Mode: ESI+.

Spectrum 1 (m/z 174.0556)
strong (>30%): 128.050 [C9H6N+ loss of CH2O2] 146.059 [C9H8NO+ loss of CO] 132.045 [C8H6NO+ loss of C2H2O]
medium (5-30%): 104.048 [C7H6N+ loss of C3H2O2] 91.053 [C7H7+ loss of C3HNO2] 129.054 133.051 147.062 118.065 [C8H8N+ loss of C2O2] 117.058
Assignment: Composition C10H8NO2+; not identified further. Likely class: Indoles and derivatives. Confidence 1.00. RT 2.6 min.

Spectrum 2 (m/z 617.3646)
strong (>30%): 263.139 [C14H19N2O3+] 214.155 [C10H20N3O2+] 242.149 [C11H20N3O3+] 355.235 [C17H31N4O4+]
medium (5-30%): 224.139 [C11H18N3O2+] 264.142 197.128 [C10H17N2O2+] 196.145 [C10H18N3O+] 177.056 [C10H9O3+] 86.095
Assignment: Ion C31H49N6O7+, likely [M+H]+ of C31H48N6O7; structure open. Likely class: Polypeptides. Confidence 0.94. RT 4.1 min.

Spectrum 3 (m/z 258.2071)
strong (>30%): 240.196 [C14H26NO2+ loss of H2O] 222.186 [C14H24NO+ loss of 2 H2O] 258.207 [C14H28NO3+ precursor]
medium (5-30%): 241.199 223.189 95.085 [C7H11+]
weak (<5%): 105.069 [C8H9+] 81.069 242.202
Assignment: Ion C14H28NO3+, likely [M+H]+ of C14H27NO3; structure open. Confidence 0.92. RT 3.0 min.
Candidates for C14H27NO3 [M+H]+, with the chance of each: CC1NC(CCCCCCCC(=O)O)CCC1O: 21% | none of these: 79%

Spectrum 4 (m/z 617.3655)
strong (>30%): 244.129 [C10H18N3O4+] 233.165 [C14H21N2O+]
medium (5-30%): 147.076 [C5H11N2O3+] 261.159 [C15H21N2O2+] 245.131 120.081 [C8H10N+] 227.103 130.051 [C5H8NO3+] 234.167 86.096 [C5H12N+]
Assignment: Ion C31H49N6O7+, likely [M+H]+ of C31H48N6O7; structure open. Likely class: Polypeptides. Confidence 0.96. RT 3.6 min.

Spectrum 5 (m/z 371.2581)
strong (>30%): 147.118 [C11H15+] 145.102 [C11H13+] 199.149 [C15H19+] 185.134 [C14H17+] 159.118 [C12H15+] 171.119 197.131 [C15H17+] 355.262 213.164 [C16H21+] 353.199
Assignment: Composition C24H35O3+; not identified further. Likely class: Steroids and steroid derivatives. Confidence 0.99. RT 5.8 min.

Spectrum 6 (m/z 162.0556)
strong (>30%): 116.049 [C8H6N+ loss of CH2O2] 89.038 [C7H5+ loss of C2H3NO2] 144.044 [C9H6NO+ loss of H2O]
medium (5-30%): 117.055 162.055 [C9H8NO2+ precursor] 134.060 [C8H8NO+ loss of CO] 107.049 [C7H7O+ loss of C2HNO] 119.017 145.050 133.053
Assignment: Composition C9H8NO2+; not identified further. Confidence 1.00. RT 1.6 min.

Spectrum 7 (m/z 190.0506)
strong (>30%): 128.050 [C9H6N+ loss of CH2O3] 146.060 [C9H8NO+ loss of CO2]
medium (5-30%): 110.072 117.058 86.096 91.054 [C7H7+ loss of C3HNO3] 129.052 130.028 172.037 118.064 [C8H8N+ loss of C2O3]
Assignment: Composition C10H8NO3+; not identified further. Likely class: Quinolines and derivatives. Confidence 1.00. RT 0.8 min.

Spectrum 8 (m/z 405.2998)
strong (>30%): 309.258 [C23H33+ loss of C2H8O4] 145.100 [C11H13+] 355.263 [C24H35O2+ loss of CH6O2] 147.117 [C11H15+] 213.166 199.149 [C15H19+] 325.249 215.179 [C16H23+] 201.165 [C15H21+] 119.086 [C9H11+]
Assignment: [M+H]+ of C25H40O4. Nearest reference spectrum methyl (3alpha)-3-hydroxy-12-oxocholan-24-oate, COC(=O)CCC(C)C1CCC2C3CCC4CC(O)CCC4(C)C3CC(=O)C12C; the fit is partial, so an isomer is as likely. Belongs to Lipids and lipid-like molecules / Steroids and steroid derivatives. RT 6.8 min.

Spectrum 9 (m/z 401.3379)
strong (>30%): 366.299 [C22H40NO3+ loss of H2O + NH3] 383.327 [C22H43N2O3+ loss of H2O] 401.337 [C22H45N2O4+ precursor] 348.290 [C22H38NO2+ loss of 2 H2O + NH3] 367.304 365.317 [C22H41N2O2+ loss of 2 H2O]
medium (5-30%): 249.220 267.232 [C17H31O2+] 242.174 [C13H24NO3+] 226.178
Assignment: Ion C22H45N2O4+, likely [M+H]+ of C22H44N2O4; structure open. Confidence 0.94. RT 4.6 min.

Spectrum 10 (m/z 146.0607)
strong (>30%): 128.049 [C9H6N+ loss of H2O] 117.057 118.064 91.053 [C7H7+ loss of C2HNO] 129.054 146.059 [C9H8NO+ precursor]
medium (5-30%): 103.053 [C8H7+ loss of HNCO] 143.039 89.038 [C7H5+ loss of C2H3NO] 90.046
Assignment: Composition C9H8NO+; not identified further. Confidence 1.00. RT 0.8 min.

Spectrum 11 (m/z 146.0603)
strong (>30%): 128.050 [C9H6N+ loss of H2O]
medium (5-30%): 117.057 146.059 [C9H8NO+ precursor] 89.039 [C7H5+ loss of C2H3NO] 132.044 [C8H6NO+ loss of CH2] 122.019 130.068 78.998 129.049 142.987
Assignment: Composition C9H8NO+; not identified further. Confidence 1.00. RT 2.5 min.

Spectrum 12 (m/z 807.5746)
strong (>30%): 415.283 413.267
medium (5-30%): 416.286 414.270 433.293 357.280 [C24H37O2+]
weak (<5%): 417.288 434.297 335.218 358.282
Assignment: Composition C48H80NaO8+; not identified further. Likely class: Steroids and steroid derivatives. Confidence 1.00. RT 6.1 min.

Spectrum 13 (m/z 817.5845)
strong (>30%): 373.274 [C24H37O3+] 355.263 [C24H35O2+]
medium (5-30%): 374.277 247.169 [C16H23O2+] 353.239 356.269 261.186 [C17H25O2+] 371.257 [C24H35O3+] 387.252 [C24H35O4+] 337.250 [C24H33O+]
Assignment: Composition C48H81O10+; not identified further. Likely class: Steroids and steroid derivatives. Confidence 1.00. RT 4.7 min.
Candidates for C24H40O5 [2M+H]+, with the chance of each: cholic acid, CC(CCC(=O)O)C1CCC2C3C(O)CC4CC(O)CCC4(C)C3CC(O)C12C: 30% | 1,3,12-Trihydroxycholan-24-oic acid, CC(CCC(=O)O)C1CCC2C3CCC4CC(O)CC(O)C4(C)C3CC(O)C12C: 4% | 3alpha,11beta,12beta-Trihydroxy-5beta-cholan-24-oic Acid, CC(CCC(=O)O)C1CCC2C3CCC4CC(O)CCC4(C)C3C(O)C(O)C12C: 4% | 6a,12a-Dihydroxylithocholic acid, CC(CCC(=O)O)C1CCC2C3CC(O)C4CC(O)CCC4(C)C3CC(O)C12C: 3% | 3a,4b,12a-Trihydroxy-5b-cholanoic acid, CC(CCC(=O)O)C1CCC2C3CCC4C(O)C(O)CCC4(C)C3CC(O)C12C: 3% | none of these: 56%

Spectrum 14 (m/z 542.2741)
strong (>30%): 265.156 [C14H21N2O3+] 295.167 279.171 [C15H23N2O3+] 313.178 187.146 218.103 [C9H16NO5+] 331.188 200.093 [C9H14NO4+] 184.061 [C8H10NO4+] 251.141 [C13H19N2O3+]
Assignment: Ion C25H40N3O10+, likely [M+H]+ of C25H39N3O10; structure open. Likely class: Carboxylic acids and derivatives. Confidence 0.95. RT 3.1 min.
Candidates for C25H39N3O10 [M+H]+, with the chance of each: CC(C)CC(NC(=O)C(NCC(=O)C(O)C(O)C(O)CO)C(C)O)C(=O)NC(Cc1ccccc1)C(=O)O (in silico): 18% | CCC(C)C(NC(=O)C(NCC(=O)C(O)C(O)C(O)CO)C(C)O)C(=O)NC(Cc1ccccc1)C(=O)O (in silico): 3% | none of these: 79%

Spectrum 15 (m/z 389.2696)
strong (>30%): 389.269 [C24H37O4+ precursor] 353.248 [C24H33O2+ loss of 2 H2O] 147.117 [C11H15+] 159.117 [C12H15+] 335.236 [C24H31O+ loss of 3 H2O] 135.117 [C10H15+] 133.101 [C10H13+] 145.101 [C11H13+] 157.101 [C12H13+] 119.085 [C9H11+]
Assignment: Composition C24H37O4+; not identified further. Likely class: Steroids and steroid derivatives. Confidence 1.00. RT 5.2 min.

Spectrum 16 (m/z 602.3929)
strong (>30%): 263.140 [C14H19N2O3+] 199.182 [C11H23N2O+] 227.176 [C12H23N2O2+]
medium (5-30%): 313.176 [C15H25N2O5+] 264.143 200.092 341.172 86.096 [C5H12N+] 376.224 [C20H30N3O4+]
weak (<5%): 200.185
Assignment: Ion C32H52N5O6+, likely [M+H]+ of C32H51N5O6; structure open. Likely class: Polypeptides. Confidence 0.94. RT 4.4 min.

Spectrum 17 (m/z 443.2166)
strong (>30%): 177.054 [C10H9O3+] 145.028 [C9H5O2+]
medium (5-30%): 267.170 [C14H23N2O3+] 250.142 [C14H20NO3+] 178.057 137.058 117.033 [C8H5O+] 149.059 [C9H9O2+]
weak (<5%): 181.096 [C9H13N2O2+] 441.243
Assignment: Composition C24H31N2O6+; not identified further. Confidence 0.95. RT 3.9 min.

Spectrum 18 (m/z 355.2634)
strong (>30%): 355.264 [C24H35O2+ precursor] 159.118 [C12H15+] 107.085 [C8H11+] 119.083 105.071 [C8H9+] 145.100 [C11H13+] 187.147 [C14H19+] 133.100 [C10H13+] 185.134 [C14H17+] 131.085 [C10H11+]
Assignment: Composition C24H35O2+; not identified further. Confidence 1.00. RT 5.4 min.

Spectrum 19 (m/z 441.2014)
strong (>30%): 177.055 [C10H9O3+] 145.028 [C9H5O2+]
medium (5-30%): 178.058 146.032 265.155 [C14H21N2O3+] 117.034 [C8H5O+]
weak (<5%): 149.059 [C9H9O2+] 248.129 [C14H18NO3+]
Assignment: Level 3: C24H28N2O6 | [M+H]+ | Diferuloyl putrescine or isomer | COc1cc(C=CC(=O)NCCCCNC(=O)C=Cc2ccc(O)c(OC)c2)ccc1O. Class: Benzenoids / Phenols. RT 4.0 min.

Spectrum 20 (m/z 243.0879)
strong (>30%): 172.087 [C10H10N3+ loss of C2HNO2] 198.067 [C11H8N3O+ loss of CH3NO] 216.077 [C11H10N3O2+ loss of HCN] 243.088 [C12H11N4O2+ precursor]
medium (5-30%): 170.072 [C10H8N3+ loss of C2H3NO2] 145.076 [C9H9N2+ loss of C3H2N2O2] 130.065 [C9H8N+] 118.065 [C8H8N+] 173.090 200.083 [C11H10N3O+ loss of HNCO]
Assignment: Neutral formula C12H10N4O2 ([M+H]+); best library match lumichrome, SMILES Cc1cc2nc3nc(O)nc(O)c3nc2cc1C. Belongs to Organoheterocyclic compounds / Pteridines and derivatives. RT 3.5 min.

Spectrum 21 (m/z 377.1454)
strong (>30%): 243.088
medium (5-30%): 377.145 [C17H21N4O6+ precursor] 172.087 [C10H10N3+] 244.091 216.077 [C11H10N3O2+] 120.080 [C8H10N+] 198.066 [C11H8N3O+] 200.082 [C11H10N3O+] 359.134 [C17H19N4O5+ loss of H2O]
weak (<5%): 141.103
Assignment: C17H20N4O6, seen as [M+H]+; assigned to Riboflavin, Cc1cc2nc3c(=O)[nH]c(=O)nc-3n(CC(O)C(O)C(O)CO)c2cc1C. Likely class: Pteridines and derivatives. Confidence 0.93. RT 2.8 min.
Candidates for C17H20N4O6 [M+H]+, with the chance of each: Riboflavin, Cc1cc2nc3c(=O)[nH]c(=O)nc-3n(CC(O)C(O)C(O)CO)c2cc1C: 93% | none of these: 7%

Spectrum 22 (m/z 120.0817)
strong (>30%): 103.054 [C8H7+ loss of NH3] 91.053 [C7H7+ loss of CH3N] 77.040 [C6H5+ loss of C2H5N]
medium (5-30%): 102.046 120.082 104.057 118.065 102.117 105.057 101.041
Assignment: Composition C8H10N+; not identified further. Confidence 1.00. RT 0.6 min.

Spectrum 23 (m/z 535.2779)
strong (>30%): 245.150 [C11H21N2O4+] 263.140 [C14H19N2O3+] 132.066 [C5H10NO3+] 120.081 [C8H10N+] 116.070 [C5H10NO2+] 225.161 [C12H21N2O2+]
medium (5-30%): 273.145 [C12H21N2O5+] 86.097 [C5H12N+] 253.156 [C13H21N2O3+] 246.154
Assignment: Ion C26H39N4O8+, likely [M+H]+ of C26H38N4O8; structure open. Confidence 0.92. RT 3.5 min.

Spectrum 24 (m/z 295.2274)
strong (>30%): 105.070 [C8H9+] 95.049 [C6H7O+] 119.086 [C9H11+] 93.071 [C7H9+] 165.127 [C11H17O+] 107.086 [C8H11+] 151.113 [C10H15O+] 91.053 [C7H7+] 81.032 147.115
Assignment: Composition C18H31O3+; not identified further. Confidence 1.00. RT 6.8 min.

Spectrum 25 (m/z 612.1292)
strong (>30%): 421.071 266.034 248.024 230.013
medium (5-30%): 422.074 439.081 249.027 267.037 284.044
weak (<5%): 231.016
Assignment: No confident match or formula. RT 2.6 min.

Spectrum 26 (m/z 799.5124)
strong (>30%): 411.250 413.265 [C24H38NaO4+]
medium (5-30%): 412.253 414.269 437.191 445.225 [C25H33O7+]
weak (<5%): 427.216 446.229 409.244
Assignment: Composition C48H72NaO8+; not identified further. Confidence 1.00. RT 5.8 min.

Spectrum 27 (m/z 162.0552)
strong (>30%): 116.049 [C8H6N+ loss of CH2O2] 162.055 [C9H8NO2+ precursor] 89.037
medium (5-30%): 92.048 120.045 [C7H6NO+ loss of C2H2O] 144.044 [C9H6NO+ loss of H2O] 117.052 91.055 [C7H7+ loss of C2HNO2] 145.049 109.020
Assignment: Ion C9H8NO2+, likely [M+H]+ of C9H7NO2; structure open. Confidence 1.00. RT 2.7 min.
Candidates for C9H7NO2 [M+H]+, with the chance of each: 2,8-Quinolinediol, O=c1ccc2cccc(O)c2[nH]1: 25% | 2,4-Quinolinediol, Oc1cc(O)c2ccccc2n1: 4% | quinoline-2,6-diol, Oc1ccc2nc(O)ccc2c1: 4% | none of these: 67%

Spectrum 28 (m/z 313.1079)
strong (>30%): 211.076 [C14H11O2+] 253.087 [C16H13O3+ loss of C2H4O2]
medium (5-30%): 254.091 212.081 225.091 [C15H13O2+ loss of C3H4O3] 107.049 [C7H7O+] 93.070 [C7H9+] 120.080 185.038 226.092
Assignment: Composition C18H17O5+; not identified further. Confidence 0.98. RT 4.2 min.

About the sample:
Organism: Mus musculus
Acquired on: maXis
Material: feces
Treatment: pHMO in drinking water
Method: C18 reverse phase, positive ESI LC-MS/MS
Treatment stage: Post-treatment
Time: day after treatment: d14
